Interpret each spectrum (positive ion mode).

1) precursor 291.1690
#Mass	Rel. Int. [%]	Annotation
69.0702	3.18
70.0654	19.98	C4H8N+
81.0336	4.24	C5H5O+
84.0809	8.99	C5H10N+
86.0965	5.72	C5H12N+
97.0646	3.12
98.0965	100.00	C6H12N+
99.0997	4.52
112.0871	9.22
119.0493	3.13
123.0443	5.87	C7H7O2+
139.0392	51.46	C7H7O3+
140.0427	4.66
245.0928	3.68
273.0756	5.91
274.1060	4.26
274.2014	5.27
291.1700	34.28	precursor
ID: Composition C16H23N2O3+; not identified further. Estimated probability 0.99. Eluted at 2.3 min.

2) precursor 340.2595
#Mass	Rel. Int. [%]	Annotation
69.0701	4.25	C5H9+
96.0807	22.20	C6H10N+
113.1074	11.57	C6H13N2+
114.0915	25.32	C6H12NO+
209.1650	49.46	C12H21N2O+
210.1686	5.84
226.1913	6.15	C12H24N3O+
227.1753	23.56	C12H23N2O2+
228.1787	3.35
322.2487	100.00	C18H32N3O2+
323.2522	21.44
340.2593	81.35	precursor
ID: Composition C18H34N3O3+; not identified further. Class: Lactams. Estimated probability 0.99. Eluted at 2.4 min.

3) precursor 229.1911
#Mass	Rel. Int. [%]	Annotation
86.0965	100.00	C5H12N+
93.0698	5.17	C7H9+
107.0857	5.22	C8H11+
124.0760	5.12	C7H10NO+
133.1015	12.31	C10H13+
135.1170	32.98	C10H15+
142.1228	35.21	C8H16NO+
145.1337	7.97	C7H17N2O+
147.1171	10.44	C11H15+
156.1383	21.30	C9H18NO+
157.1336	8.62	C8H17N2O+
159.1492	76.22	C8H19N2O+
160.1331	31.67	C8H18NO2+
160.1524	8.03
173.1650	29.22	C9H21N2O+
193.1227	5.91
195.1382	5.44
229.1910	29.88	precursor
ID: Likely formula C12H24N2O2 ([M+H]+, ion C12H25N2O2+). Estimated probability 0.95. Eluted at 2.6 min.
Chance of each structure for C12H24N2O2 [M+H]+: N-[5-(propanoylamino)pentyl]butanamide, CCCC(=O)NCCCCCNC(=O)CC 30%; other 70%

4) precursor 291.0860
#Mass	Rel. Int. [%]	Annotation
85.0648	3.86
119.0491	3.67
121.0285	6.70	C7H5O2+
123.0441	14.17	C7H7O2+
139.0392	100.00	C7H7O3+
140.0425	7.93
151.0390	5.96	C8H7O3+
169.0860	3.33
223.0271	3.63
237.1485	3.47
273.0757	10.33	C15H13O5+
274.0792	3.23
274.1073	3.01
ID: Composition C15H15O6+; not identified further. Estimated probability 1.00. Eluted at 2.5 min.

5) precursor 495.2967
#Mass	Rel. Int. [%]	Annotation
56.0499	13.46	C3H6N+
58.0656	10.67	C3H8N+
84.0808	36.01	C5H10N+
98.0965	19.84	C6H12N+
100.0757	60.55	C5H10NO+
112.1122	77.69	C7H14N+
129.1388	20.24	C7H17N2+
155.1179	47.73	C8H15N2O+
213.0917	10.83	C14H13O2+
225.0909	21.58	C15H13O2+
253.0857	13.54	C16H13O3+
271.0960	18.73	C16H15O4+
421.2117	11.73	C25H29N2O4+
452.2540	12.32	C26H34N3O4+
466.2693	20.53	C27H36N3O4+
467.2740	11.19
478.2694	11.78	C28H36N3O4+
495.2966	100.00	precursor
ID: Likely formula C28H38N4O4 ([M+H]+, ion C28H39N4O4+). Estimated probability 0.95. Eluted at 2.4 min.
Chance of each structure for C28H38N4O4 [M+H]+: O=C1CC2NCCCNCCCCN(CCCN1)C(=O)CCc1ccc(O)c(c1)Oc1ccc2cc1 (in silico) 17%; O=C1CC2NCCCNCCCCN(CCCN1)C(=O)C(Cc1ccc(O)cc1)c1cc2ccc1O (in silico) 3%; other 80%

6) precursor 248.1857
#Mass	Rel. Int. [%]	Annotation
93.0699	3.47
118.0864	3.29
133.1014	8.39	C10H13+
135.1170	100.00	C10H15+
136.1205	12.16
149.1326	4.98	C11H17+
177.1275	11.21	C12H17O+
195.1384	18.16	C12H19O2+
213.1487	6.11	C12H21O3+
ID: Likely formula C12H22O4 ([M+NH4]+, ion C12H26NO4+). Estimated probability 0.99. Eluted at 2.6 min.

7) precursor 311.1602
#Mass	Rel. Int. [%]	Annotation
70.0654	7.98	C4H8N+
72.0810	6.70	C4H10N+
84.0809	11.51	C5H10N+
86.0965	13.26	C5H12N+
96.0444	11.32	C5H6NO+
101.0598	5.87	C5H9O2+
116.0707	7.39	C5H10NO2+
136.0396	65.77	C7H6NO2+
137.0428	6.11
140.1071	5.34	C8H14NO+
161.0595	8.92	C10H9O2+
166.0861	6.45	C9H12NO2+
169.0970	5.46	C8H13N2O2+
193.0976	9.40	C10H13N2O2+
211.1082	7.93	C10H15N2O3+
293.1492	8.52	C15H21N2O4+
294.1451	5.38
311.1605	100.00	precursor
ID: Ion formula probably C15H23N2O5+. Estimated probability 0.57. Eluted at 2.3 min.

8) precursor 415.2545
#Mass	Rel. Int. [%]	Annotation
70.0655	8.38	C4H8N+
72.0810	100.00	C4H10N+
73.0844	4.88
86.0964	30.44	C5H12N+
116.0706	43.29	C5H10NO2+
173.1286	3.15
183.1129	10.71	C9H15N2O2+
201.1236	9.12	C9H17N2O3+
215.1394	5.42	C10H19N2O3+
237.1597	5.22	C13H21N2O2+
282.1809	26.44	C14H24N3O3+
283.1851	7.91
ID: Likely formula C19H34N4O6 ([M+H]+, ion C19H35N4O6+). Class: Polypeptides. Estimated probability 0.99. Eluted at 2.2 min.
Chance of each structure for C19H34N4O6 [M+H]+: CCC(C)C(N)C(=O)NC(CO)C(=O)NC(C(=O)N1CCCC1C(=O)O)C(C)C (in silico) 16%; other 84%

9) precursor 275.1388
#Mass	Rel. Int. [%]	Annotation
70.0654	100.00	C4H8N+
71.0687	4.38
72.0810	3.22
83.0493	3.14
86.0966	5.61	C5H12N+
121.0287	3.35
134.0814	28.32	C5H12NO3+
139.0392	6.54	C7H7O3+
149.1077	3.04
212.1648	3.52
258.1695	8.41
275.1385	23.58	precursor
ID: Likely formula C15H18N2O3 ([M+H]+, ion C15H19N2O3+). Estimated probability 0.92. Eluted at 2.3 min.
Chance of each structure for C15H18N2O3 [M+H]+: O=C(O)C1Cc2ccccc2CN1C(=O)C1CCCN1 32%; O=C(NC1(C(=O)O)Cc2ccccc2C1)C1CCCN1 (in silico) 5%; O=C(O)C1c2ccccc2CCN1C(=O)C1CCCN1 4%; other 59%

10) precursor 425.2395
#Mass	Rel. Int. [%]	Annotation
70.0653	56.35	C4H8N+
72.0810	25.46	C4H10N+
84.0807	4.43	C5H10N+
86.0964	5.19	C5H12N+
116.0706	20.95	C5H10NO2+
213.1234	100.00	C10H17N2O3+
214.1272	9.74
ID: Composition C20H33N4O6+; not identified further. Estimated probability 0.99. Eluted at 2.2 min.

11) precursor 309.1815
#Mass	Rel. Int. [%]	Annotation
69.0702	6.51	C5H9+
72.0810	15.20	C4H10N+
81.0336	5.35	C5H5O+
84.0809	12.48	C5H10N+
86.0965	36.45	C5H12N+
96.0444	32.40	C5H6NO+
116.0708	6.52	C5H10NO2+
118.0864	5.81	C5H12NO2+
123.0442	14.32	C7H7O2+
126.0916	6.42	C7H12NO+
128.1071	27.05	C7H14NO+
139.0393	9.19	C7H7O3+
145.1337	59.18	C7H17N2O+
181.0497	10.97	C9H9O4+
209.1289	4.90	C11H17N2O2+
250.1433	5.02	C14H20NO3+
251.0916	5.72
309.1811	100.00	precursor
ID: Likely formula C16H24N2O4 ([M+H]+, ion C16H25N2O4+). Class: Phenols. Estimated probability 0.94. Eluted at 2.4 min.
Chance of each structure for C16H24N2O4 [M+H]+: CC(=O)NCCCCCNC(=O)CCc1ccc(O)c(O)c1 (in silico) 20%; other 80%

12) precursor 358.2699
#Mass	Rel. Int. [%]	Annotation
72.0810	32.50	C4H10N+
81.0335	14.49	C5H5O+
85.0284	32.30	C4H5O2+
86.0964	23.33	C5H12N+
87.0441	33.37	C4H7O2+
89.0597	46.41
91.8893	19.49
103.0390	66.80	C4H7O3+
114.0914	47.51	C6H12NO+
127.0392	15.55	C6H7O3+
132.1022	14.04	C6H14NO2+
133.0861	24.79
145.0497	29.30	C6H9O4+
228.1592	33.50	C12H22NO3+
245.1859	24.11	C12H25N2O3+
341.1802	11.65
341.2430	13.57	C18H33N2O4+
358.2697	100.00	precursor
ID: Formula C18H35N3O4 ([M+H]+), rings plus double bonds: 3. No structure assigned. Eluted at 2.2 min.

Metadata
Sample origin: Homo sapiens
Mass spectrometer: Q Exactive
Sample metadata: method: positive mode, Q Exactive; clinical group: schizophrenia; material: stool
Project: Schizophrenia and aging study
Keywords: Metabolomics, Stool, LC/MS
